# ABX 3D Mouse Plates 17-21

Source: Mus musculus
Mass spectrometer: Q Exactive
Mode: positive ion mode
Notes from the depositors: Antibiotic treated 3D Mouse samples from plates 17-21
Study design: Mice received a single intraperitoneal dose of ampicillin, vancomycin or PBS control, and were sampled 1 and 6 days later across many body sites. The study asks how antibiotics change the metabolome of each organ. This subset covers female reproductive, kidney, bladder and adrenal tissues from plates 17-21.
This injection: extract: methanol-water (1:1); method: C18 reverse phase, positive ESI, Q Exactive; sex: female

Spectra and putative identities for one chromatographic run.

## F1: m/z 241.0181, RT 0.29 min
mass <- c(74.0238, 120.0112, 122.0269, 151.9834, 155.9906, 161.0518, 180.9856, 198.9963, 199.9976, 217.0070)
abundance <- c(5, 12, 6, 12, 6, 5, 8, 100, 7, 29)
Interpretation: Unassigned.

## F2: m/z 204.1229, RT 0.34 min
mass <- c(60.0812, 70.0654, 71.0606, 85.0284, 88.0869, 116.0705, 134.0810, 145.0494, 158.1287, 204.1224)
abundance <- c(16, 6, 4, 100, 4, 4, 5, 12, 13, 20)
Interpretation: C9H18NO4, seen as [M]+. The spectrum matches Acetylcarnitine, CC(=O)OC(CC(=O)O)C[N+](C)(C)C (MSI level 2). In shorthand, CAR 2:0. (Fatty Acyls).
Assigned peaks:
60.0812 C3H10N+ protonated trimethylamine
85.0284 C4H5O2+ acylcarnitine marker
145.0494 C6H9O4+ from *CC(CC(=O)O)OC(C)=O
204.1224 C9H18NO4+ precursor

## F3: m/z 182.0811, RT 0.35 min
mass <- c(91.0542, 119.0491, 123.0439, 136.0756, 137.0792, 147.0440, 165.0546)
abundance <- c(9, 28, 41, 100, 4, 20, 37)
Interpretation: Tyrosine, C9H11NO3, [M+H]+, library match (level 2). SMILES NC(Cc1ccc(O)cc1)C(=O)O. Compound class: Organic acids and derivatives / Carboxylic acids and derivatives.
Assigned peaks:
91.0542 C7H7+ loss of C2H5NO3
119.0491 C8H7O+ loss of CH5NO2
123.0439 C7H7O2+ loss of C2H5NO
136.0756 C8H10NO+ loss of CH2O2
147.0440 C9H7O2+ loss of H2O + NH3
165.0546 C9H9O3+ loss of NH3

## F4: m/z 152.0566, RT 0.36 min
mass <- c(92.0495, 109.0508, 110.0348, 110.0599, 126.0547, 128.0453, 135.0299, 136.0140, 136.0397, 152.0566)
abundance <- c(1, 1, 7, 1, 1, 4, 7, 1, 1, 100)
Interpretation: The ion is C5H6N5O+. Likely class: Imidazopyrimidines.
Assigned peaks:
109.0508 C4H5N4+ loss of HNCO
110.0348 C4H4N3O+ loss of CH2N2
135.0299 C5H3N4O+ loss of NH3
152.0566 C5H6N5O+ precursor

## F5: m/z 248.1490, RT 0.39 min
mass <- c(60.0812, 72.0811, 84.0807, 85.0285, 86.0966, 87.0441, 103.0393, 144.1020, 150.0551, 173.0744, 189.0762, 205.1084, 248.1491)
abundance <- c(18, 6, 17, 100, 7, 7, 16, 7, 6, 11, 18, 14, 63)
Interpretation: Fragments are those of a acylcarnitine. Mass fits CAR 4:0;O, C11H21NO5, as [M+H]+. Only the carbons, unsaturation and extra oxygens of the chain are known.
Assigned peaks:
60.0812 C3H10N+ loss of C8H12O5
72.0811 C4H10N+ loss of C7H12O5
84.0807 C5H10N+ loss of C6H12O5
85.0285 C4H5O2+ loss of C7H17NO3
86.0966 C5H12N+ loss of C6H10O5
87.0441 C4H7O2+ loss of C7H15NO3
103.0393 C4H7O3+ loss of C7H15NO2
144.1020 C7H14NO2+ loss of C4H8O3
150.0551 C8H8NO2+ loss of C3H14O3
189.0762 C8H13O5+ loss of C3H9N
248.1491 C11H22NO5+ precursor

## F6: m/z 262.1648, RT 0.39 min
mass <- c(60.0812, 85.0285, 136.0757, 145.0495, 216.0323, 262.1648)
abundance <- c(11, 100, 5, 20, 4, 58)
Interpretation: Fragments are those of a acylcarnitine. Mass fits CAR 5:0;O, C12H23NO5, as [M+H]+.
Assigned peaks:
60.0812 C3H10N+
85.0285 C4H5O2+ loss of C8H19NO3
136.0757 C8H10NO+ loss of C4H14O4
145.0495 C6H9O4+ loss of C6H15NO
262.1648 C12H24NO5+ precursor

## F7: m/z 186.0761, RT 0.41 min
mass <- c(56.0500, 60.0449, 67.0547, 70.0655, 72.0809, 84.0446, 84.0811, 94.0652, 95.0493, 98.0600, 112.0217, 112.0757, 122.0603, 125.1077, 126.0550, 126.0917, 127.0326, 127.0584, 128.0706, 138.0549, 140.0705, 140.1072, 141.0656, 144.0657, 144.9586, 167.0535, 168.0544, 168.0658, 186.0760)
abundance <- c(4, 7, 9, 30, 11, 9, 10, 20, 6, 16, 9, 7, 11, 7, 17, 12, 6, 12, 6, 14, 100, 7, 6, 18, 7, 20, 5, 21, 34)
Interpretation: Ion C8H12NO4+, likely [M+H]+ of C8H11NO4; structure open.
Assigned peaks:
56.0500 C3H6N+ loss of C5H6O4
60.0449 C2H6NO+ loss of C6H6O3
67.0547 C5H7+ loss of C3H5NO4
70.0655 C4H8N+ loss of C4H4O4
72.0809 C4H10N+ loss of C4H2O4
84.0446 C4H6NO+ loss of C4H6O3
84.0811 C5H10N+ loss of C3H2O4
94.0652 C6H8N+ loss of C2H4O4
95.0493 C6H7O+ loss of C2H5NO3
98.0600 C5H8NO+ loss of C3H4O3
112.0757 C6H10NO+ loss of C2H2O3
122.0603 C7H8NO+ loss of CH2O2 + H2O
126.0550 C6H8NO2+ loss of C2H4O2
128.0706 C6H10NO2+ loss of C2H2O2
138.0549 C7H8NO2+ loss of CH4O2
140.0705 C7H10NO2+ loss of CH2O2
144.0657 C6H10NO3+ loss of C2H2O
168.0658 C8H10NO3+ loss of H2O
186.0760 C8H12NO4+ precursor
Ranked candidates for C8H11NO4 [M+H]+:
3-hydroxy-2-(pent-4-ynoylamino)propanoic acid, C#CCCC(=O)NC(CO)C(=O)O 0.06
1-(2-oxopropanoyl)pyrrolidine-2-carboxylic acid, CC(=O)C(=O)N1CCCC1C(=O)O 0.04
2-(ethynylamino)hexanedioic acid, C#CNC(CCCC(=O)O)C(=O)O 0.04
2-(prop-1-ynylamino)pentanedioic acid, CC#CNC(CCC(=O)O)C(=O)O 0.03
none of these 0.83

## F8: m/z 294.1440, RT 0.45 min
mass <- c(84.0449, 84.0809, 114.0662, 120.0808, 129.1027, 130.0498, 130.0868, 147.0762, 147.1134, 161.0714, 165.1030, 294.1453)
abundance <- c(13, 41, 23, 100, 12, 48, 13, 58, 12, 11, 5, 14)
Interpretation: [M+H]+ of C14H19N3O4. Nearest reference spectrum Phe-Gln, NC(=O)CCC(NC(=O)C(N)Cc1ccccc1)C(=O)O; the fit is partial, so an isomer is as likely. Compound class: Organic acids and derivatives / Carboxylic acids and derivatives.
Assigned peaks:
84.0449 C4H6NO+
84.0809 C5H10N+
120.0808 C8H10N+ loss of C6H10N2O4
129.1027 C6H13N2O+ loss of C8H7NO3
130.0498 C5H8NO3+ loss of C9H12N2O
130.0868 C6H12NO2+ loss of C8H8N2O2
147.0762 C5H11N2O3+ loss of C9H9NO
147.1134 C6H15N2O2+ loss of C8H5NO2
165.1030 C9H13N2O+ loss of C5H7NO3
294.1453 C14H20N3O4+ precursor

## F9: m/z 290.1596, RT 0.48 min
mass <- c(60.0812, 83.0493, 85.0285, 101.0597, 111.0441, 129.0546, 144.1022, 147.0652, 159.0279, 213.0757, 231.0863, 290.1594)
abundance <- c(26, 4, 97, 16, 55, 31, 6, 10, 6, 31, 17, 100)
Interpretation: C13H23NO6, seen as [M+H]+: CAR 6:1;O2. Class: acylcarnitine.
Assigned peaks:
60.0812 C3H10N+
83.0493 C5H7O+
85.0285 C4H5O2+
101.0597 C5H9O2+ loss of C8H15NO4
111.0441 C6H7O2+ loss of C7H17NO4
129.0546 C6H9O3+ loss of C7H15NO3
144.1022 C7H14NO2+ loss of C6H10O4
213.0757 C10H13O5+ loss of C3H11NO
231.0863 C10H15O6+ loss of C3H9N
290.1594 C13H24NO6+ precursor

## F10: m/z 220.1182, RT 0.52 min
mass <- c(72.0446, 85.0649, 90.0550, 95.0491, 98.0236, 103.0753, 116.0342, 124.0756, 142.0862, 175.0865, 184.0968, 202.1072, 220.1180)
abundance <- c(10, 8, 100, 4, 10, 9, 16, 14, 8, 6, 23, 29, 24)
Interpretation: Level 2: pantothenic acid | C9H17NO5 | [M+H]+ | CC(C)(CO)C(O)C(=O)NCCC(=O)O. (Organic oxygen compounds / Organooxygen compounds).
Assigned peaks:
72.0446 C3H6NO+ loss of C6H12O4
85.0649 C5H9O+ loss of C4H9NO4
90.0550 C3H8NO2+ loss of C6H10O3
95.0491 C6H7O+ loss of C3H11NO4
98.0236 C4H4NO2+ loss of C5H14O3
103.0753 C5H11O2+ from *C(O)C(C)(C)CO
116.0342 C4H6NO3+ from *C(=O)NCCC(=O)O
124.0756 C7H10NO+ loss of C2H8O4
142.0862 C7H12NO2+ loss of C2H6O3
184.0968 C9H14NO3+ loss of 2 H2O
202.1072 C9H16NO4+ loss of H2O
220.1180 C9H18NO5+ precursor

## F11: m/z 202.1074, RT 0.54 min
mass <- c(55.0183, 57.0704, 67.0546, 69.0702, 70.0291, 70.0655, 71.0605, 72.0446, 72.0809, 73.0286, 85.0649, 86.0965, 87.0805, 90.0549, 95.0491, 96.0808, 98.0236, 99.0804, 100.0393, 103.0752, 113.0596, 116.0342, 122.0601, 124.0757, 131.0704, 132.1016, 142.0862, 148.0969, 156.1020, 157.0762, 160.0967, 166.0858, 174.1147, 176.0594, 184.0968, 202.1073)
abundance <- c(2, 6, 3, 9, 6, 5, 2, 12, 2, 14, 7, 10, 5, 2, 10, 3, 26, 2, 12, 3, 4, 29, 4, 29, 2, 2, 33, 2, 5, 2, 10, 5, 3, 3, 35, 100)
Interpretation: The ion is C9H16NO4+. Likely class: Organooxygen compounds.
Assigned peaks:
55.0183 C3H3O+ loss of C6H13NO3
57.0704 C4H9+ loss of C5H7NO4
67.0546 C5H7+ loss of C4H9NO4
69.0702 C5H9+ loss of C4H7NO4
70.0291 C3H4NO+ loss of C6H12O3
70.0655 C4H8N+ loss of C5H8O4
72.0446 C3H6NO+ loss of C6H10O3
72.0809 C4H10N+ loss of C5H6O4
73.0286 C3H5O2+ loss of C6H11NO2
85.0649 C5H9O+ loss of C4H7NO3
86.0965 C5H12N+ loss of C4H4O4
87.0805 C5H11O+ loss of C4H5NO3
90.0549 C3H8NO2+ loss of C6H8O2
95.0491 C6H7O+ loss of C3H9NO3
96.0808 C6H10N+ loss of C3H6O4
98.0236 C4H4NO2+ loss of C5H12O2
99.0804 C6H11O+ loss of C3H5NO3
100.0393 C4H6NO2+ loss of C5H10O2
103.0752 C5H11O2+ loss of C4H5NO2
113.0596 C6H9O2+ loss of C3H7NO2
116.0342 C4H6NO3+ loss of C5H10O
122.0601 C7H8NO+ loss of C2H8O3
124.0757 C7H10NO+ loss of C2H6O3
131.0704 C6H11O3+ loss of C3H5NO
132.1016 C6H14NO2+ loss of C3H2O2
142.0862 C7H12NO2+ loss of C2H4O2
148.0969 C6H14NO3+ loss of C3H2O
156.1020 C8H14NO2+ loss of CH2O2
160.0967 C7H14NO3+ loss of C2H2O
166.0858 C9H12NO2+ loss of 2 H2O
184.0968 C9H14NO3+ loss of H2O
202.1073 C9H16NO4+ precursor

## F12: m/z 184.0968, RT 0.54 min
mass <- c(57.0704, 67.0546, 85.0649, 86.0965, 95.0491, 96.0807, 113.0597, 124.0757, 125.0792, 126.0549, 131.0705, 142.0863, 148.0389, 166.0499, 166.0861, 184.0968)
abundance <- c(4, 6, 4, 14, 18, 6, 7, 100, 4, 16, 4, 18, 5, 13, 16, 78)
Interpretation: The ion is C9H14NO3+.
Assigned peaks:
57.0704 C4H9+ loss of C5H5NO3
67.0546 C5H7+ loss of C4H7NO3
85.0649 C5H9O+ loss of C4H5NO2
86.0965 C5H12N+ loss of C4H2O3
95.0491 C6H7O+ loss of C3H7NO2
96.0807 C6H10N+ loss of C3H4O3
113.0597 C6H9O2+ loss of C3H5NO
124.0757 C7H10NO+ loss of C2H4O2
126.0549 C6H8NO2+ loss of C3H6O
131.0705 C6H11O3+ loss of C3H3N
142.0863 C7H12NO2+ loss of C2H2O
166.0861 C9H12NO2+ loss of H2O
184.0968 C9H14NO3+ precursor
